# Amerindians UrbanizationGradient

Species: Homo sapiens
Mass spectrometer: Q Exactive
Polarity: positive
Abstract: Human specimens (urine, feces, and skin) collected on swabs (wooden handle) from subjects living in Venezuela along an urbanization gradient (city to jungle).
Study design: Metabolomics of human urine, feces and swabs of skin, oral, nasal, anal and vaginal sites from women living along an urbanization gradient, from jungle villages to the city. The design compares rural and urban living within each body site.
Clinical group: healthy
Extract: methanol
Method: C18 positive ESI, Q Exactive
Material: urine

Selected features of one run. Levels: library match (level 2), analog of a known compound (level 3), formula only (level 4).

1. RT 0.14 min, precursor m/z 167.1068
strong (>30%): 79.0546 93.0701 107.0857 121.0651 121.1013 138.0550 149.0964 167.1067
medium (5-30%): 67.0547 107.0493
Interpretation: The ion is best explained as C10H15O2+.
Fragment ions: m/z 167.1067 C10H15O2+ (precursor); m/z 149.0964 C10H13O+; m/z 121.1013 C9H13+; m/z 121.0651 C8H9O+; m/z 107.0857 C8H11+; m/z 107.0493 C7H7O+; m/z 93.0701 C7H9+; m/z 79.0546 C6H7+; m/z 67.0547 C5H7+

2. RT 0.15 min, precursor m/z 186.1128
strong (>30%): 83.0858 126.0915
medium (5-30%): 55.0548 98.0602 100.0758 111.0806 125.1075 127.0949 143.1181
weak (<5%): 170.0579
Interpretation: Ion formula C9H16NO3+; adduct and structure open.
Fragment ions: m/z 126.0915 C7H12NO+; m/z 111.0806 C7H11O+; m/z 100.0758 C5H10NO+; m/z 98.0602 C5H8NO+; m/z 83.0858 C6H11+; m/z 55.0548 C4H7+

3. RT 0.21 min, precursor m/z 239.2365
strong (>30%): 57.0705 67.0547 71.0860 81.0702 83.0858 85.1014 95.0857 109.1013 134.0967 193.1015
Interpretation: Ion formula C16H31O+; adduct and structure open.
Fragment ions: m/z 109.1013 C8H13+; m/z 95.0857 C7H11+; m/z 85.1014 C6H13+; m/z 83.0858 C6H11+; m/z 81.0702 C6H9+; m/z 71.0860 C5H11+; m/z 67.0547 C5H7+; m/z 57.0705 C4H9+

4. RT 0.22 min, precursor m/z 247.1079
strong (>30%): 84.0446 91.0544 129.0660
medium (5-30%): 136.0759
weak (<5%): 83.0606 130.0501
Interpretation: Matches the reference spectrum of Antineoplaston A10. Formula C13H14N2O3, ion [M+H]+, structure O=C1CCC(NC(=O)Cc2ccccc2)C(=O)N1. Class: Carboxylic acids and derivatives.
Fragment ions: m/z 136.0759 C8H10NO+ (*NC(=O)Cc1ccccc1); m/z 129.0660 C5H9N2O2+ (*NC1CCC(=O)NC1=O); m/z 91.0544 C7H7+ benzyl/tropylium; m/z 84.0446 C4H6NO+; m/z 83.0606 C4H7N2+

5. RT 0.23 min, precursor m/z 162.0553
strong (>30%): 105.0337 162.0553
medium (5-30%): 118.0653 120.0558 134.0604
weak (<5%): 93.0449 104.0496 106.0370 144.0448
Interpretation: Ion formula C9H8NO2+; adduct and structure open.
Fragment ions: m/z 162.0553 C9H8NO2+ (precursor); m/z 144.0448 C9H6NO+; m/z 134.0604 C8H8NO+; m/z 118.0653 C8H8N+; m/z 105.0337 C7H5O+; m/z 104.0496 C7H6N+

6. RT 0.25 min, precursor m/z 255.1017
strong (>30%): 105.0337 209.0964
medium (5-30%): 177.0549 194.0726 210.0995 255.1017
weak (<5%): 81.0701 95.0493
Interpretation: C16H14O3, [M+H]+: Ketoprofen or an isomer (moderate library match). CC(C(=O)O)c1cccc(C(=O)c2ccccc2)c1.
Fragment ions: m/z 255.1017 C16H15O3+ (precursor); m/z 209.0964 C15H13O+; m/z 177.0549 C10H9O3+; m/z 105.0337 C7H5O+; m/z 95.0493 C6H7O+

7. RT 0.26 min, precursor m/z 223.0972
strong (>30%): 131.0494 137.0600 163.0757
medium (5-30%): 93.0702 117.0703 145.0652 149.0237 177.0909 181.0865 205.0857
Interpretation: Ion C12H15O4+, likely [M+H]+ of C12H14O4; structure open.
Possible structures for C12H14O4 [M+H]+ (probability): coniferyl acetate, COc1cc(C=CCOC(C)=O)ccc1O (0.11); other (0.89)
Fragment ions: m/z 205.0857 C12H13O3+; m/z 181.0865 C10H13O3+; m/z 177.0909 C11H13O2+; m/z 163.0757 C10H11O2+; m/z 149.0237 C8H5O3+; m/z 145.0652 C10H9O+; m/z 137.0600 C8H9O2+; m/z 131.0494 C9H7O+; m/z 117.0703 C9H9+; m/z 93.0702 C7H9+

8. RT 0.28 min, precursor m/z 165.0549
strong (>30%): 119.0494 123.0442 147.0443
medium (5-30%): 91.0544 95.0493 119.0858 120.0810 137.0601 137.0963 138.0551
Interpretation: Level 4: C9H9O3+.
Fragment ions: m/z 147.0443 C9H7O2+; m/z 137.0601 C8H9O2+; m/z 123.0442 C7H7O2+; m/z 119.0494 C8H7O+; m/z 95.0493 C6H7O+; m/z 91.0544 C7H7+

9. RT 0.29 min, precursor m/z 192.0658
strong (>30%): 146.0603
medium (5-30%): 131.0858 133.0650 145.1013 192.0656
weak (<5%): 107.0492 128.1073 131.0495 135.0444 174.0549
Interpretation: Ion C10H10NO3+, likely [M+H]+ of C10H9NO3; structure open.
Possible structures for C10H9NO3 [M+H]+ (probability): 5-hydroxyindole-3-acetic acid, O=C(O)Cc1c[nH]c2ccc(O)cc12 (0.11); (2-oxo-2,3-dihydro-1H-indol-3-yl)acetic acid, O=C(O)CC1C(O)=Nc2ccccc21 (0.04); other (0.85)
Fragment ions: m/z 192.0656 C10H10NO3+ (precursor); m/z 174.0549 C10H8NO2+; m/z 146.0603 C9H8NO+; m/z 135.0444 C8H7O2+; m/z 133.0650 C9H9O+; m/z 107.0492 C7H7O+

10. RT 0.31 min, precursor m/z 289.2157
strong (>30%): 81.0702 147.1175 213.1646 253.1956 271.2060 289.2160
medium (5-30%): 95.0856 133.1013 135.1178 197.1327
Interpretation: Ion C19H29O2+, likely [M+H]+ of C19H28O2; structure open. Likely class: Steroids and steroid derivatives.
Possible structures for C19H28O2 [M+H]+ (probability): Dehydroepiandrosterone, CC12CCC3C(CC=C4CC(O)CCC43C)C1CCC2=O (0.12); CC12CCC3C(CCC4=CCC(O)CC43C)C1CCC2=O (0.07); other (0.81)
Fragment ions: m/z 289.2160 C19H29O2+ (precursor); m/z 271.2060 C19H27O+; m/z 253.1956 C19H25+; m/z 213.1646 C16H21+; m/z 147.1175 C11H15+; m/z 135.1178 C10H15+; m/z 133.1013 C10H13+; m/z 95.0856 C7H11+; m/z 81.0702 C6H9+

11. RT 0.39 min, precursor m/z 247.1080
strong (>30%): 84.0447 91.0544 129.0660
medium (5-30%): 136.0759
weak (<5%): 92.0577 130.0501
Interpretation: Putatively Antineoplaston A10 (C13H14N2O3, [M+H]+): O=C1CCC(NC(=O)Cc2ccccc2)C(=O)N1. Belongs to Organic acids and derivatives / Carboxylic acids and derivatives.
Fragment ions: m/z 136.0759 C8H10NO+ (*NC(=O)Cc1ccccc1); m/z 129.0660 C5H9N2O2+ (*NC1CCC(=O)NC1=O); m/z 91.0544 C7H7+ benzyl/tropylium; m/z 84.0447 C4H6NO+

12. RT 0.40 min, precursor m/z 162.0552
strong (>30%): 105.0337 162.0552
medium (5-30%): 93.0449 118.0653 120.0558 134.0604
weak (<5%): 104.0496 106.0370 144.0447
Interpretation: Ion formula C9H8NO2+; adduct and structure open.
Fragment ions: m/z 162.0552 C9H8NO2+ (precursor); m/z 144.0447 C9H6NO+; m/z 134.0604 C8H8NO+; m/z 118.0653 C8H8N+; m/z 105.0337 C7H5O+; m/z 104.0496 C7H6N+

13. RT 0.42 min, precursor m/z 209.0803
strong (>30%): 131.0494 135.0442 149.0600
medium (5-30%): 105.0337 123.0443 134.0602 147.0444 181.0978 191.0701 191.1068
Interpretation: Ion formula C11H13O4+; adduct and structure open.
Fragment ions: m/z 191.0701 C11H11O3+; m/z 149.0600 C9H9O2+; m/z 147.0444 C9H7O2+; m/z 135.0442 C8H7O2+; m/z 131.0494 C9H7O+; m/z 123.0443 C7H7O2+; m/z 105.0337 C7H5O+

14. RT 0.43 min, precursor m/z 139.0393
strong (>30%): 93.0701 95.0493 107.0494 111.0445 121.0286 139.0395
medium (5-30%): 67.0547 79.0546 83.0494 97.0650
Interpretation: Ion formula C7H7O3+; adduct and structure open.
Fragment ions: m/z 139.0395 C7H7O3+ (precursor); m/z 121.0286 C7H5O2+; m/z 111.0445 C6H7O2+; m/z 95.0493 C6H7O+; m/z 83.0494 C5H7O+; m/z 67.0547 C5H7+

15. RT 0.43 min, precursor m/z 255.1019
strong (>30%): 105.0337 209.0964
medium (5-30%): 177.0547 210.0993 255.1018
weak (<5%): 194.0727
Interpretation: Level 3: C16H14O3 | [M+H]+ | Ketoprofen or isomer | CC(C(=O)O)c1cccc(C(=O)c2ccccc2)c1.
Fragment ions: m/z 255.1018 C16H15O3+ (precursor); m/z 209.0964 C15H13O+; m/z 177.0547 C10H9O3+; m/z 105.0337 C7H5O+

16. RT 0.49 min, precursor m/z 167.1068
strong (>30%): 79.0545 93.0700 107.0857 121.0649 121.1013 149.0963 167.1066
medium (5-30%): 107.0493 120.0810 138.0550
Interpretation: Level 4: C10H15O2+.
Fragment ions: m/z 167.1066 C10H15O2+ (precursor); m/z 149.0963 C10H13O+; m/z 121.1013 C9H13+; m/z 121.0649 C8H9O+; m/z 107.0857 C8H11+; m/z 107.0493 C7H7O+; m/z 93.0700 C7H9+; m/z 79.0545 C6H7+

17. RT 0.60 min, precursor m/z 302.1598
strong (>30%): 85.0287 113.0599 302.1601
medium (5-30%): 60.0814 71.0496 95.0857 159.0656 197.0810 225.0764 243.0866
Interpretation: Level 3: CAR 7:2;O2 | C14H23NO6 | [M+H]+.
Fragment ions: m/z 302.1601 C14H24NO6+ (precursor); m/z 243.0866 C11H15O6+; m/z 225.0764 C11H13O5+; m/z 197.0810 C10H13O4+; m/z 159.0656 C7H11O4+; m/z 113.0599 C6H9O2+; m/z 95.0857 C7H11+; m/z 85.0287 C4H5O2+; m/z 71.0496 C4H7O+; m/z 60.0814 C3H10N+

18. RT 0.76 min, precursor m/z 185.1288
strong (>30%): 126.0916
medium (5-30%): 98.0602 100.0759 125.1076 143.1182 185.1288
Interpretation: Ion formula C9H17N2O2+; adduct and structure open. Likely class: Pyrrolidines.
Fragment ions: m/z 185.1288 C9H17N2O2+ (precursor); m/z 143.1182 C7H15N2O+; m/z 126.0916 C7H12NO+; m/z 125.1076 C7H13N2+; m/z 100.0759 C5H10NO+; m/z 98.0602 C5H8NO+

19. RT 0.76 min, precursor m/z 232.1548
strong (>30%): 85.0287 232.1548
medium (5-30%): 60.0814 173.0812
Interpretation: [M]+ of CAR 4:0, C11H22NO4; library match, given at the level the spectrum supports. Compound class: acylcarnitine.
Fragment ions: m/z 232.1548 C11H22NO4+ (precursor); m/z 173.0812 C8H13O4+; m/z 85.0287 C4H5O2+; m/z 60.0814 C3H10N+

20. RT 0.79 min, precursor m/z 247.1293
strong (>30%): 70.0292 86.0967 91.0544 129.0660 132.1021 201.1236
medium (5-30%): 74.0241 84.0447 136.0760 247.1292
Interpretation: Ion C10H19N2O5+, likely [M+H]+ of C10H18N2O5; structure open.
Possible structures for C10H18N2O5 [M+H]+ (probability): Asp-Ile, CCC(C)C(NC(=O)C(N)CC(=O)O)C(=O)O (0.07); beta-Asp-Ile, CCC(C)C(NC(=O)CC(N)C(=O)O)C(=O)O (0.03); beta-Aspartylleucine, CC(C)CC(NC(=O)CC(N)C(=O)O)C(=O)O (0.03); other (0.87)
Fragment ions: m/z 247.1292 C10H19N2O5+ (precursor); m/z 201.1236 C9H17N2O3+; m/z 136.0760 C8H10NO+; m/z 132.1021 C6H14NO2+; m/z 129.0660 C5H9N2O2+; m/z 91.0544 C7H7+; m/z 86.0967 C5H12N+; m/z 84.0447 C4H6NO+; m/z 74.0241 C2H4NO2+; m/z 70.0292 C3H4NO+

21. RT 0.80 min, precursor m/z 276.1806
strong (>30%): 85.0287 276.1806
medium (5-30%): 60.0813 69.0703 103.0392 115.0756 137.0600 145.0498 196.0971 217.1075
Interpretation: acylcarnitine; CAR 6:0;O; C13H25NO5; [M+H]+.
Fragment ions: m/z 276.1806 C13H26NO5+ (precursor); m/z 217.1075 C10H17O5+; m/z 196.0971 C10H14NO3+; m/z 145.0498 C6H9O4+; m/z 137.0600 C8H9O2+; m/z 115.0756 C6H11O2+; m/z 103.0392 C4H7O3+; m/z 85.0287 C4H5O2+; m/z 69.0703 C5H9+; m/z 60.0813 C3H10N+

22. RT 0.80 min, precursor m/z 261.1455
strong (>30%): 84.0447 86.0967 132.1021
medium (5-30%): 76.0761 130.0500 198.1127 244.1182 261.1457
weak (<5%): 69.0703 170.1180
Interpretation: [M+H]+, C11H20N2O5, CC(C)CC(NC(=O)CCC(N)C(=O)O)C(=O)O, gamma-Glutamylleucine [level 2] Stereochemistry is not determined.
Fragment ions: m/z 261.1457 C11H21N2O5+ (precursor); m/z 244.1182 C11H18NO5+; m/z 198.1127 C10H16NO3+; m/z 170.1180 C9H16NO2+; m/z 132.1021 C6H14NO2+; m/z 130.0500 C5H8NO3+; m/z 86.0967 C5H12N+; m/z 84.0447 C4H6NO+

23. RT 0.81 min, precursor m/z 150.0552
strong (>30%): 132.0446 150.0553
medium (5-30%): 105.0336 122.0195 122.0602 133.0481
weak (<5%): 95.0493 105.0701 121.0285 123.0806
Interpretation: Ion formula C8H8NO2+; adduct and structure open.
Fragment ions: m/z 150.0553 C8H8NO2+ (precursor); m/z 132.0446 C8H6NO+; m/z 122.0602 C7H8NO+; m/z 105.0336 C7H5O+

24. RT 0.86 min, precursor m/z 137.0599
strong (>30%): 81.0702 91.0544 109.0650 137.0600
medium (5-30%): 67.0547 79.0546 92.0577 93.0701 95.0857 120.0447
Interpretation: Ion formula C8H9O2+; adduct and structure open.
Fragment ions: m/z 137.0600 C8H9O2+ (precursor); m/z 109.0650 C7H9O+; m/z 93.0701 C7H9+; m/z 91.0544 C7H7+; m/z 81.0702 C6H9+; m/z 79.0546 C6H7+; m/z 67.0547 C5H7+

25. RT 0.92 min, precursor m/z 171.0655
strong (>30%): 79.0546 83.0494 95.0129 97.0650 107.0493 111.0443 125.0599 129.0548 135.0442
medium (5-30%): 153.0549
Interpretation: Ion formula C8H11O4+; adduct and structure open.
Fragment ions: m/z 153.0549 C8H9O3+; m/z 135.0442 C8H7O2+; m/z 129.0548 C6H9O3+; m/z 125.0599 C7H9O2+; m/z 111.0443 C6H7O2+; m/z 107.0493 C7H7O+; m/z 97.0650 C6H9O+; m/z 95.0129 C5H3O2+; m/z 83.0494 C5H7O+; m/z 79.0546 C6H7+

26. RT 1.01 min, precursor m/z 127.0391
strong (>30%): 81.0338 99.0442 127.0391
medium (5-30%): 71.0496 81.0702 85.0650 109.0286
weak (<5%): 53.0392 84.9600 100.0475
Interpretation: Ion formula C6H7O3+; adduct and structure open. May be an in-source fragment.
Fragment ions: m/z 127.0391 C6H7O3+ (precursor); m/z 109.0286 C6H5O2+; m/z 99.0442 C5H7O2+; m/z 81.0338 C5H5O+; m/z 71.0496 C4H7O+; m/z 53.0392 C4H5+

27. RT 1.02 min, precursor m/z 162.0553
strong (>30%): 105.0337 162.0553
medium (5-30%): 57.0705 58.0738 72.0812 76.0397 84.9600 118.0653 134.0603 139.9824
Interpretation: Ion formula C9H8NO2+; adduct and structure open.
Possible structures for C9H9NO3 [M+H-H2O]+ (probability): Hippuric acid, O=C(O)CNC(=O)c1ccccc1 (0.11); other (0.89)
Fragment ions: m/z 162.0553 C9H8NO2+ (precursor); m/z 134.0603 C8H8NO+; m/z 118.0653 C8H8N+; m/z 105.0337 C7H5O+

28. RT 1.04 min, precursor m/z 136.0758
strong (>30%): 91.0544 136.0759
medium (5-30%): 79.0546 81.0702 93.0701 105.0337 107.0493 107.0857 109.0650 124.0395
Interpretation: Ion formula C8H10NO+; adduct and structure open.
Fragment ions: m/z 136.0759 C8H10NO+ (precursor); m/z 109.0650 C7H9O+; m/z 107.0493 C7H7O+; m/z 105.0337 C7H5O+; m/z 93.0701 C7H9+; m/z 91.0544 C7H7+; m/z 81.0702 C6H9+; m/z 79.0546 C6H7+

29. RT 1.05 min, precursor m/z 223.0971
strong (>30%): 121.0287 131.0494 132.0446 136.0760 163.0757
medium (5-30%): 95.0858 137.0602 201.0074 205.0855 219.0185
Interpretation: Ion formula C12H15O4+; adduct and structure open. May be an in-source fragment.
Fragment ions: m/z 205.0855 C12H13O3+; m/z 163.0757 C10H11O2+; m/z 137.0602 C8H9O2+; m/z 131.0494 C9H7O+; m/z 121.0287 C7H5O2+; m/z 95.0858 C7H11+

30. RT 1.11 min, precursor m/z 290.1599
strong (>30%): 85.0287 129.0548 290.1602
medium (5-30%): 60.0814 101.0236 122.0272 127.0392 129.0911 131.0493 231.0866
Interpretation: [M+H]+ of CAR 6:1;O2, C13H23NO6 (rule-based lipid annotation).
Fragment ions: m/z 290.1602 C13H24NO6+ (precursor); m/z 231.0866 C10H15O6+; m/z 131.0493 C9H7O+; m/z 129.0911 C7H13O2+; m/z 129.0548 C6H9O3+; m/z 127.0392 C6H7O3+; m/z 101.0236 C4H5O3+; m/z 85.0287 C4H5O2+; m/z 60.0814 C3H10N+

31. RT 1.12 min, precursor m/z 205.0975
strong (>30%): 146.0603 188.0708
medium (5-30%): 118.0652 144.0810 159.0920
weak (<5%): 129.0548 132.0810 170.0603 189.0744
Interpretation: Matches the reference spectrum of Tryptophan. Formula C11H12N2O2, ion [M+H]+, structure NC(Cc1c[nH]c2ccccc12)C(=O)O. The isomer O=C(O)CNCc1c[nH]c2ccccc12 fits about as well.
Fragment ions: m/z 188.0708 C11H10NO2+; m/z 170.0603 C11H8NO+; m/z 159.0920 C10H11N2+; m/z 146.0603 C9H8NO+; m/z 144.0810 C10H10N+; m/z 132.0810 C9H10N+; m/z 118.0652 C8H8N+

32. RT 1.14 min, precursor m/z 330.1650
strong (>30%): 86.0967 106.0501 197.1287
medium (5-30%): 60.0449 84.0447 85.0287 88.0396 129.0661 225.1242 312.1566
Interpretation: Ion formula C14H24N3O6+; adduct and structure open.
Possible structures (probability): Glu-Leu-Ser, CC(C)CC(NC(=O)C(N)CCC(=O)O)C(=O)NC(CO)C(=O)O as [M+H-H2O]+ (0.12); CC(C)CC(NC(=O)C1CCC(=O)N1)C(=O)NC(CO)C(=O)O as [M+H]+ (in silico) (0.07); Glu-Ile-Ser, CCC(C)C(NC(=O)C(N)CCC(=O)O)C(=O)NC(CO)C(=O)O as [M+H-H2O]+ (0.04); other (0.77)
Fragment ions: m/z 312.1566 C14H22N3O5+; m/z 225.1242 C11H17N2O3+; m/z 197.1287 C10H17N2O2+; m/z 129.0661 C5H9N2O2+; m/z 106.0501 C3H8NO3+; m/z 88.0396 C3H6NO2+; m/z 86.0967 C5H12N+; m/z 85.0287 C4H5O2+; m/z 84.0447 C4H6NO+; m/z 60.0449 C2H6NO+

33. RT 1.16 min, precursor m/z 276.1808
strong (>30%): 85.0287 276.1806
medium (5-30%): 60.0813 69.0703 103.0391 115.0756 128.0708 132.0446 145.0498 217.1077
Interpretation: CAR 6:0;O, C13H25NO5, [M+H]+; acylcarnitine by its class-specific fragments.
Fragment ions: m/z 276.1806 C13H26NO5+ (precursor); m/z 217.1077 C10H17O5+; m/z 145.0498 C6H9O4+; m/z 132.0446 C8H6NO+; m/z 128.0708 C6H10NO2+; m/z 115.0756 C6H11O2+; m/z 103.0391 C4H7O3+; m/z 85.0287 C4H5O2+; m/z 69.0703 C5H9+; m/z 60.0813 C3H10N+

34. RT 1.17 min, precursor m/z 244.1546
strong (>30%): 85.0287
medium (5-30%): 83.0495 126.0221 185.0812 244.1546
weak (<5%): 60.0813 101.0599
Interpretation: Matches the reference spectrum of CAR 5:1: C12H22NO4, ion [M]+.
Fragment ions: m/z 244.1546 C12H22NO4+ (precursor); m/z 185.0812 C9H13O4+; m/z 101.0599 C5H9O2+; m/z 85.0287 C4H5O2+; m/z 83.0495 C5H7O+; m/z 60.0813 C3H10N+

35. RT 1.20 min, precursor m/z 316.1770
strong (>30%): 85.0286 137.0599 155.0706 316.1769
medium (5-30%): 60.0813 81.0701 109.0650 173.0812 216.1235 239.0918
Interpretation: Lipid: CAR 8:2;O2 (C15H25NO6, [M+H]+).
Fragment ions: m/z 316.1769 C15H26NO6+ (precursor); m/z 239.0918 C12H15O5+; m/z 216.1235 C10H18NO4+; m/z 173.0812 C8H13O4+; m/z 155.0706 C8H11O3+; m/z 137.0599 C8H9O2+; m/z 109.0650 C7H9O+; m/z 85.0286 C4H5O2+; m/z 81.0701 C6H9+; m/z 60.0813 C3H10N+

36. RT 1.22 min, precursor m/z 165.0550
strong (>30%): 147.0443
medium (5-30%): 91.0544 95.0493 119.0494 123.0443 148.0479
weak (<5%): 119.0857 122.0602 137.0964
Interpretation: [M+H]+ of p-coumaric acid (C9H8O3); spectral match. O=C(O)C=Cc1ccc(O)cc1 The spectrum does not separate it from 3-hydroxycinnamic acid (O=C(O)C=Cc1cccc(O)c1).
Fragment ions: m/z 147.0443 C9H7O2+; m/z 123.0443 C7H7O2+; m/z 119.0494 C8H7O+; m/z 95.0493 C6H7O+; m/z 91.0544 C7H7+

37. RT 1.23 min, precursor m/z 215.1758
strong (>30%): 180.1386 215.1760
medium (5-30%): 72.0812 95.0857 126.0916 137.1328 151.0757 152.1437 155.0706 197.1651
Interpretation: Ion C11H23N2O2+, likely [M+H]+ of C11H22N2O2; structure open.
Fragment ions: m/z 215.1760 C11H23N2O2+ (precursor); m/z 197.1651 C11H21N2O+; m/z 180.1386 C11H18NO+; m/z 152.1437 C10H18N+; m/z 137.1328 C10H17+; m/z 126.0916 C7H12NO+; m/z 95.0857 C7H11+; m/z 72.0812 C4H10N+

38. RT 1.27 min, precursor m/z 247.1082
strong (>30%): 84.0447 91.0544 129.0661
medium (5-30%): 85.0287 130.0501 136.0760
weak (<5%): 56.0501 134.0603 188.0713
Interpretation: C13H14N2O3, seen as [M+H]+. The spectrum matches Antineoplaston A10, O=C1CCC(NC(=O)Cc2ccccc2)C(=O)N1 (MSI level 2). Compound class: Carboxylic acids and derivatives.
Fragment ions: m/z 136.0760 C8H10NO+ (*NC(=O)Cc1ccccc1); m/z 129.0661 C5H9N2O2+ (*NC1CCC(=O)NC1=O); m/z 91.0544 C7H7+ benzyl/tropylium; m/z 84.0447 C4H6NO+; m/z 56.0501 C3H6N+
